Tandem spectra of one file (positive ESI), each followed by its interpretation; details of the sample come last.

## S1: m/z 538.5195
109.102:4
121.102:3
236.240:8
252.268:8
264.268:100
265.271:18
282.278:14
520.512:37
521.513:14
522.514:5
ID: Level 3: Cer 18:1;O2/16:0 | C34H67NO3 | [M+H]+. Double-bond positions are not determined. It comes off at 13.6 min.
Annotated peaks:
252.268 C17H34N+
264.268 C18H34N+

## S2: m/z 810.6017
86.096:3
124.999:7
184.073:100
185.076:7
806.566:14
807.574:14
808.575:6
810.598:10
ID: C46H85NO8P+; most likely C46H84NO8P as [M+H]+. No structure assigned. (p = 0.98). It comes off at 13.6 min.
Annotated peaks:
124.999 C2H6O4P+
184.073 C5H15NO4P+
810.598 C46H85NO8P+ precursor

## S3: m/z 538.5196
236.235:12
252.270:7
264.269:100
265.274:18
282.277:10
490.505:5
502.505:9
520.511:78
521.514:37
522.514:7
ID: Cer 18:1;O2/16:0, C34H67NO3, [M+H]+ (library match). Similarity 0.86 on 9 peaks. It comes off at 13.6 min.
Annotated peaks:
264.269 C18H34N+
520.511 C34H66NO2+

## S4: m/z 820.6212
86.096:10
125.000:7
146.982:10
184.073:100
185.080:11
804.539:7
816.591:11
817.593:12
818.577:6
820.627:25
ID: [M+H]+ of PC O-40:6, C48H86NO7P. (p = 0.92). It comes off at 13.7 min.
Annotated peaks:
86.096 C5H12N+
125.000 C2H6O4P+
184.073 C5H15NO4P+
820.627 C48H87NO7P+ precursor

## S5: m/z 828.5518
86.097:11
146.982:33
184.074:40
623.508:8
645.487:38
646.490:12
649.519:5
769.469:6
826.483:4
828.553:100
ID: Ion formula C46H80NNaO8P+; adduct and structure open. (p = 0.98). It comes off at 13.8 min.
Annotated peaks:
86.097 C5H12N+
146.982 C2H5NaO4P+
828.553 C46H80NNaO8P+ precursor

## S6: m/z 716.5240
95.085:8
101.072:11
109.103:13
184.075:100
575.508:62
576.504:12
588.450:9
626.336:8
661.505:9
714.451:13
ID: Ion formula C39H75NO8P+; adduct and structure open. (p = 1.00). It comes off at 13.8 min.
Annotated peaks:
95.085 C7H11+
184.075 C12H10NO+

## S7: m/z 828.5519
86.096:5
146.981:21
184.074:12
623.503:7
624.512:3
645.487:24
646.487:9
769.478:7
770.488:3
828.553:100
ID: Ion formula C46H80NNaO8P+; adduct and structure open. (p = 0.98). It comes off at 14.0 min.
Annotated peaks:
86.096 C5H12N+
146.981 C2H5NaO4P+
769.478 C43H71NaO8P+
770.488 C43H72NaO8P+•
828.553 C46H80NNaO8P+ precursor

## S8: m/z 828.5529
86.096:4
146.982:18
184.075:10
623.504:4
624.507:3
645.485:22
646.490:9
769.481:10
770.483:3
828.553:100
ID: Ion formula C46H80NNaO8P+; adduct and structure open. (p = 0.98). It comes off at 14.0 min.
Annotated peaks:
86.096 C5H12N+
146.982 C2H5NaO4P+
624.507 C35H72NNaO4P+
769.481 C43H71NaO8P+
828.553 C46H80NNaO8P+ precursor

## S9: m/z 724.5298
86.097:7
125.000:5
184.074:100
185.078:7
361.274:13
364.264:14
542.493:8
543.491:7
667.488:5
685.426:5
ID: Ion formula C41H75NO7P+; adduct and structure open. Class: Glycerophospholipids. (p = 0.99). It comes off at 14.0 min.
Annotated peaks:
86.097 C5H12N+
125.000 C2H6O4P+
184.074 C5H15NO4P+
361.274 C23H37O3+
364.264 C25H34NO+
542.493 C36H64NO2+

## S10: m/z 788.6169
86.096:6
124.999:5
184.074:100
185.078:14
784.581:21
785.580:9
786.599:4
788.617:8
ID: C44H87NO8P+; most likely C44H86NO8P as [M+H]+. No structure assigned. Class: Glycerophospholipids. (p = 0.95). It comes off at 14.0 min.
Annotated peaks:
86.096 C5H12N+
124.999 C2H6O4P+
184.074 C5H15NO4P+
788.617 C44H87NO8P+ precursor

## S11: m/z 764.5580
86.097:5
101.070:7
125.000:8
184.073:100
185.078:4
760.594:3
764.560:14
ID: [M+H]+ of PC O-36:6, C44H78NO7P. (p = 0.92). It comes off at 14.1 min.
Annotated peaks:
86.097 C5H12N+
125.000 C2H6O4P+
184.073 C5H15NO4P+
764.560 C44H79NO7P+ precursor

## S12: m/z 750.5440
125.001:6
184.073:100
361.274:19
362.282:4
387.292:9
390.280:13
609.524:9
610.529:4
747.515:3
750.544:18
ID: Ion formula C43H77NO7P+; adduct and structure open. Class: Glycerophospholipids. (p = 1.00). It comes off at 14.1 min.
Annotated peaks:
125.001 C2H6O4P+
184.073 C5H15NO4P+
361.274 C23H37O3+
362.282 C19H41NO3P+
390.280 C27H36NO+
609.524 C41H69O3+

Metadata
Source: Homo sapiens
Mass spectrometer: maXis 4G
Preparation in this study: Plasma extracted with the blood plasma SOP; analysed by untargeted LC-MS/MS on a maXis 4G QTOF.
Material: blood plasma
Clinical group: healthy
Dataset: Nobel twin study blood plasma
Repository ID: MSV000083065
